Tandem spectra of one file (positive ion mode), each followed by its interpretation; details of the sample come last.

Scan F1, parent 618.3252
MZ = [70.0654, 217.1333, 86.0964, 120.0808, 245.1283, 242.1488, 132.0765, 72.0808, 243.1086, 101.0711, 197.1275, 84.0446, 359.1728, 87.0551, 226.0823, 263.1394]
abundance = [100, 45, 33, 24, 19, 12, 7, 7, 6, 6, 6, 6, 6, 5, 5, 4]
annotation = ["C4H8N+", "C13H17N2O+", "C5H12N+", "C8H10N+", "C14H17N2O2+", "C9H18N6O2+•", "C4H10N3O2+", "C4H10N+", "", "C4H9N2O+", "", "C4H6NO+", "", "C3H7N2O+", "C9H12N3O4+", "C14H19N2O3+"]
Assignment: C29H44N7O8+; most likely C29H43N7O8 as [M+H]+. No structure assigned. Class: Polypeptides. (p = 0.95). Retention time: 3.7 min.

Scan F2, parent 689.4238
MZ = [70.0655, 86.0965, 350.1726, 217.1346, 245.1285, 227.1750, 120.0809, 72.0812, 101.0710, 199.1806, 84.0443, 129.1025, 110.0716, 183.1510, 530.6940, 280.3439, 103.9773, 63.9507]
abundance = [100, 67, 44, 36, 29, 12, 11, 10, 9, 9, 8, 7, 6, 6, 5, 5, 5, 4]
annotation = ["C4H8N+", "C5H12N+", "", "C13H17N2O+", "C14H17N2O2+", "C12H23N2O2+", "C8H10N+", "C4H10N+", "C4H9N2O+", "C11H23N2O+", "C4H6NO+", "C6H13N2O+", "C5H8N3+", "", "", "", "", ""]
Assignment: C35H57N6O8+; most likely C35H56N6O8 as [M+H]+. No structure assigned. Class: Polypeptides. (p = 0.96). Retention time: 3.7 min.

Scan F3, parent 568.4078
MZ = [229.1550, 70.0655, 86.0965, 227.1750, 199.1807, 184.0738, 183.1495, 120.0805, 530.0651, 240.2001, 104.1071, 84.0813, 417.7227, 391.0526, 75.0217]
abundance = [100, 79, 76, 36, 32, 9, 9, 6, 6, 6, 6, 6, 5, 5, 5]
annotation = ["C11H21N2O3+", "C4H8N+", "C5H12N+", "C12H23N2O2+", "C11H23N2O+", "", "C10H19N2O+", "C8H10N+", "", "", "C5H14NO+", "C5H10N+", "", "", ""]
Assignment: C29H54N5O6+; most likely C29H53N5O6 as [M+H]+. No structure assigned. (p = 0.96). Retention time: 3.8 min.

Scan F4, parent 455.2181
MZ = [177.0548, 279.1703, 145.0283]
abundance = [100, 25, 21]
annotation = ["C10H9O3+", "C15H23N2O3+", "C9H5O2+"]
Assignment: C25H31N2O6+; most likely C25H30N2O6 as [M+H]+. No structure assigned. Class: Cinnamic acids and derivatives. (p = 1.00). Retention time: 3.8 min.
Structure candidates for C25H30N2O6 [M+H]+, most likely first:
COc1cc(C=CC(=O)NCCCCCNC(=O)C=Cc2ccc(O)c(OC)c2)ccc1O (in silico): 0.21
not listed: 0.79

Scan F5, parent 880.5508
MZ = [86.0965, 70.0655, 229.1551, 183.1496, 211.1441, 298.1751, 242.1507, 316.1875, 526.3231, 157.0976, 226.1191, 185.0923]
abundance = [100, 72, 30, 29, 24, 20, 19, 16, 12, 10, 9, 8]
annotation = ["C5H12N+", "C4H8N+", "C11H21N2O3+", "C10H19N2O+", "C11H19N2O2+", "", "C11H20N3O3+", "", "", "C7H13N2O2+", "C10H16N3O3+", "C8H13N2O3+"]
Assignment: C42H74N9O11+; most likely C42H73N9O11 as [M+H]+. No structure assigned. Class: Polypeptides. (p = 0.94). Retention time: 3.9 min.

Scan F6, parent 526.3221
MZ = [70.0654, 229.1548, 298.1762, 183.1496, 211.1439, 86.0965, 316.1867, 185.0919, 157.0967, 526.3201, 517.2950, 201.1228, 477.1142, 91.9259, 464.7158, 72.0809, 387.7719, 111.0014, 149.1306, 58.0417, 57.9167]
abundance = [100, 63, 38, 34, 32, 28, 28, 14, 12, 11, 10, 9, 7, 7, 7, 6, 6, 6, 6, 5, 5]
annotation = ["C4H8N+", "C11H21N2O3+", "C14H24N3O4+", "C10H19N2O+", "C11H19N2O2+", "C5H12N+", "C14H26N3O5+", "C8H13N2O3+", "C7H13N2O2+", "C25H44N5O7+ precursor", "", "C9H17N2O3+", "", "", "", "C4H10N+", "", "", "", "", ""]
Assignment: C25H44N5O7+; most likely C25H43N5O7 as [M+H]+. No structure assigned. Class: Polypeptides. (p = 0.98). Retention time: 4.0 min.

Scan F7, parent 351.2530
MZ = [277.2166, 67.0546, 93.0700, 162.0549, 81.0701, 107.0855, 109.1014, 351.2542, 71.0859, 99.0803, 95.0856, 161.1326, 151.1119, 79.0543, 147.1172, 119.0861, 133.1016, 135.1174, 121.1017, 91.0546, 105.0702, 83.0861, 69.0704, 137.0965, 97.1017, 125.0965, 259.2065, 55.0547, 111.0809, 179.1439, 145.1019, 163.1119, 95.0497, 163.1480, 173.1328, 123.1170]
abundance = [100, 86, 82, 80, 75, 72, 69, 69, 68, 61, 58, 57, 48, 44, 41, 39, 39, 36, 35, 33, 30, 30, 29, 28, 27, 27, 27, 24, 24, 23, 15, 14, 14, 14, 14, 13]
annotation = ["C18H29O2+", "C5H7+", "C7H9+", "", "C6H9+", "C8H11+", "C8H13+", "C21H35O4+ precursor", "C5H11+", "C6H11O+", "C7H11+", "C12H17+", "C10H15O+", "C6H7+", "C11H15+", "C9H11+", "C10H13+", "C10H15+", "C9H13+", "C7H7+", "C8H9+", "C6H11+", "C5H9+", "C9H13O+", "C7H13+", "C8H13O+", "C18H27O+", "C4H7+", "C7H11O+", "C12H19O+", "C11H13+", "C11H15O+", "C6H7O+", "C12H19+", "C13H17+", "C9H15+"]
Assignment: The ion is C21H35O4+. (p = 1.00). Retention time: 4.0 min.

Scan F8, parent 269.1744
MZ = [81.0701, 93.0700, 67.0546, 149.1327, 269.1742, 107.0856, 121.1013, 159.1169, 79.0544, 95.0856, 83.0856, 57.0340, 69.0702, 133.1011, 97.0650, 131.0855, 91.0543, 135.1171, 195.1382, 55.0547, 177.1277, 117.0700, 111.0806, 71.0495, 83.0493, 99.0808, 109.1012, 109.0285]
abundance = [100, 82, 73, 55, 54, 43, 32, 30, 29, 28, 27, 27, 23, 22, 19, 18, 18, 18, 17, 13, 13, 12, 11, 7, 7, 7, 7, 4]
annotation = ["C6H9+", "C7H9+", "C5H7+", "C11H17+", "C15H25O4+ precursor", "C8H11+", "C9H13+", "C12H15+", "C6H7+", "C7H11+", "C6H11+", "C3H5O+", "C5H9+", "C10H13+", "C6H9O+", "C10H11+", "C7H7+", "C10H15+", "C12H19O2+", "C4H7+", "C12H17O+", "C9H9+", "C7H11O+", "C4H7O+", "C5H7O+", "C6H11O+", "C8H13+", "C6H5O2+"]
Assignment: The ion is C15H25O4+. (p = 1.00). Retention time: 4.0 min.

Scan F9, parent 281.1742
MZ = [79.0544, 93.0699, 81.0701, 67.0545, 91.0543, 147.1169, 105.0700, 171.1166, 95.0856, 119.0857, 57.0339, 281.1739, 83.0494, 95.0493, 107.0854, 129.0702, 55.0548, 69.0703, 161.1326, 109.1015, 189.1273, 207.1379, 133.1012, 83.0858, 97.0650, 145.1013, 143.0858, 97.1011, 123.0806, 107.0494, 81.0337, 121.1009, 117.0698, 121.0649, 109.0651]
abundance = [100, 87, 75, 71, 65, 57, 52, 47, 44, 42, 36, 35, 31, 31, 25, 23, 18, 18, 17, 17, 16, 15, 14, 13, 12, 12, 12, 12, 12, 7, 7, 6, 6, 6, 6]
annotation = ["C6H7+", "C7H9+", "C6H9+", "C5H7+", "C7H7+", "C11H15+", "C8H9+", "C13H15+", "C7H11+", "C9H11+", "C3H5O+", "C16H25O4+ precursor", "C5H7O+", "C6H7O+", "C8H11+", "C10H9+", "C4H7+", "C5H9+", "C12H17+", "C8H13+", "C13H17O+", "C13H19O2+", "C10H13+", "C6H11+", "C6H9O+", "C11H13+", "C11H11+", "C7H13+", "C8H11O+", "C7H7O+", "C5H5O+", "C9H13+", "C9H9+", "C8H9O+", "C7H9O+"]
Assignment: The ion is C16H25O4+. (p = 1.00). Retention time: 4.3 min.

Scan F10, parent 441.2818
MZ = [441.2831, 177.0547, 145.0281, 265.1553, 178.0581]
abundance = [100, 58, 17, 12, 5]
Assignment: No confident match or formula. Retention time: 4.4 min.

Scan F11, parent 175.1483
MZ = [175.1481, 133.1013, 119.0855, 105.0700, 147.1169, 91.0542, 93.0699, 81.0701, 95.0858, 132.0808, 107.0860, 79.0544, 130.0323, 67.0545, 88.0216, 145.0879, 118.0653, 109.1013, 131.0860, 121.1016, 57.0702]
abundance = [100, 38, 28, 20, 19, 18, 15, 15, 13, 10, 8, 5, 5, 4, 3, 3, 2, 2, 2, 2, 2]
annotation = ["C13H19+ precursor", "C10H13+", "C9H11+", "C8H9+", "C11H15+", "C7H7+", "C7H9+", "C6H9+", "C7H11+", "", "C8H11+", "C6H7+", "", "C5H7+", "", "", "", "C8H13+", "C10H11+", "C9H13+", "C4H9+"]
Assignment: The ion is C13H19+. May be an in-source fragment. (p = 1.00). Retention time: 4.6 min.

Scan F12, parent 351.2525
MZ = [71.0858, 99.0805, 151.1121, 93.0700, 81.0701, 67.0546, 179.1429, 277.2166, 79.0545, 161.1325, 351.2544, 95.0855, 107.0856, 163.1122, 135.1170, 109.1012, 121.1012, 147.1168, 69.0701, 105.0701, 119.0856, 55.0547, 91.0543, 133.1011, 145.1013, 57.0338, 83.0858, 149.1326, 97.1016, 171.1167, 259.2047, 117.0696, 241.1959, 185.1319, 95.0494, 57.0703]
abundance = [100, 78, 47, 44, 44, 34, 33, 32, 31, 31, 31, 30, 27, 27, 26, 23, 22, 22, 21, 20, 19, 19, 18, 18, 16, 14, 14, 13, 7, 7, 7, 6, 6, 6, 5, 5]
annotation = ["C5H11+", "C6H11O+", "C10H15O+", "C7H9+", "C6H9+", "C5H7+", "C12H19O+", "C18H29O2+", "C6H7+", "C12H17+", "C21H35O4+ precursor", "C7H11+", "C8H11+", "C11H15O+", "C10H15+", "C8H13+", "C9H13+", "C11H15+", "C5H9+", "C8H9+", "C9H11+", "C4H7+", "C7H7+", "C10H13+", "C11H13+", "C3H5O+", "C6H11+", "C11H17+", "C7H13+", "C13H15+", "C18H27O+", "C9H9+", "C18H25+", "C14H17+", "C6H7O+", "C4H9+"]
Assignment: The ion is C21H35O4+. (p = 1.00). Retention time: 4.8 min.

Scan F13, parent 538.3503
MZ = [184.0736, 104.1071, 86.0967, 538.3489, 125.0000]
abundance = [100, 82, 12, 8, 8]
annotation = ["C5H15NO4P+", "C5H14NO+", "C5H12N+", "C26H53NO8P+ precursor", "C2H6O4P+"]
Assignment: Lipid LPC 18:1;O (C26H52NO8P, [M+H]+); chains and positions are not fixed. (p = 0.91). Retention time: 5.0 min.

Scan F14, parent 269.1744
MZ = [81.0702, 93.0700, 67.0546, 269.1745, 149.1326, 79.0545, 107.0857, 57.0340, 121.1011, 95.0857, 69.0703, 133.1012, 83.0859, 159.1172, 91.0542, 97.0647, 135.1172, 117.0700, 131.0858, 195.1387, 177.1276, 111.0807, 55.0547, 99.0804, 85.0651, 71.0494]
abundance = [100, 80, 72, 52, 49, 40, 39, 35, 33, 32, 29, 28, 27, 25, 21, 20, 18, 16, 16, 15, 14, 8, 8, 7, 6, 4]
annotation = ["C6H9+", "C7H9+", "C5H7+", "C15H25O4+ precursor", "C11H17+", "C6H7+", "C8H11+", "C3H5O+", "C9H13+", "C7H11+", "C5H9+", "C10H13+", "C6H11+", "C12H15+", "C7H7+", "C6H9O+", "C10H15+", "C9H9+", "C10H11+", "C12H19O2+", "C12H17O+", "C7H11O+", "C4H7+", "C6H11O+", "C5H9O+", "C4H7O+"]
Assignment: The ion is C15H25O4+. (p = 1.00). Retention time: 5.1 min.

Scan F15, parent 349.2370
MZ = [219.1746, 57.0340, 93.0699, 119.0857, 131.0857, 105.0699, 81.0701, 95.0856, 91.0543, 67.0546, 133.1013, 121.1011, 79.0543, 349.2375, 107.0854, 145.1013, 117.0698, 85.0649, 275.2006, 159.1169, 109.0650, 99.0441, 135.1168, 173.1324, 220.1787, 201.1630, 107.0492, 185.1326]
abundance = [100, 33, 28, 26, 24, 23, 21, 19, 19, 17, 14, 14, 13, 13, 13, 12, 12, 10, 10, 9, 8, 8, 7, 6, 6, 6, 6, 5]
annotation = ["C15H23O+", "C3H5O+", "C7H9+", "C9H11+", "C10H11+", "C8H9+", "C6H9+", "C7H11+", "C7H7+", "C5H7+", "C10H13+", "C9H13+", "C6H7+", "C21H33O4+ precursor", "C8H11+", "C11H13+", "C9H9+", "C5H9O+", "C18H27O2+", "C12H15+", "C7H9O+", "C5H7O2+", "C10H15+", "C13H17+", "", "C15H21+", "C7H7O+", "C14H17+"]
Assignment: The ion is C21H33O4+. (p = 0.98). Retention time: 5.5 min.

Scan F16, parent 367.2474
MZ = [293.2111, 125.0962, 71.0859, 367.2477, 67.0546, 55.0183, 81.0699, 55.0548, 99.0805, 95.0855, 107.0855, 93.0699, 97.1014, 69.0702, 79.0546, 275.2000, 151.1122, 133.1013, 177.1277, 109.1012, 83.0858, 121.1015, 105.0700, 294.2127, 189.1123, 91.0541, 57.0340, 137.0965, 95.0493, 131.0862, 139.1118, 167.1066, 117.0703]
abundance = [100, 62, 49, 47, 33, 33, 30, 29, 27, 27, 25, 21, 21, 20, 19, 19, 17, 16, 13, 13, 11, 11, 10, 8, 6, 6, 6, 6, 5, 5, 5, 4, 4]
annotation = ["C18H29O3+", "C8H13O+", "C5H11+", "C21H35O5+ precursor", "C5H7+", "C3H3O+", "C6H9+", "C4H7+", "C6H11O+", "C7H11+", "C8H11+", "C7H9+", "C7H13+", "C5H9+", "C6H7+", "C18H27O2+", "C10H15O+", "C10H13+", "C12H17O+", "C8H13+", "C6H11+", "C9H13+", "C8H9+", "", "C9H17O4+", "C7H7+", "C3H5O+", "C9H13O+", "C6H7O+", "C10H11+", "C9H15O+", "C10H15O2+", "C9H9+"]
Assignment: The ion is C21H35O5+. (p = 0.96). Retention time: 5.6 min.

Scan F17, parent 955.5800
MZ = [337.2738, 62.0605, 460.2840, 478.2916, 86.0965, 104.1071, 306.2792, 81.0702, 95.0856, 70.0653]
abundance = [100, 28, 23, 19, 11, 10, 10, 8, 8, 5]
annotation = ["C21H37O3+", "C2H8NO+", "", "", "C5H12N+", "C5H14NO+", "C20H36NO+", "C6H9+", "C7H11+", "C4H8N+"]
Assignment: The ion is C46H89N2O14P2+. Class: Glycerophospholipids. (p = 0.91). Retention time: 5.9 min.

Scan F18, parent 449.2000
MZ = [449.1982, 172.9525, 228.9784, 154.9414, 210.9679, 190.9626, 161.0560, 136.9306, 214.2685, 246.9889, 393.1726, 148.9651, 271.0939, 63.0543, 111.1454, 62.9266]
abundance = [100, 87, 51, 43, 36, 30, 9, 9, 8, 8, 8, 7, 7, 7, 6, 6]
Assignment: No annotation. Retention time: 6.1 min.

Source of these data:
Sample origin: Mus musculus
Mass spectrometer: Q Exactive
Material: stomach
Method: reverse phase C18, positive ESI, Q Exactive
Extract: methanol-water (1:1)
Title: ABX 3D Mouse Plates 1-16
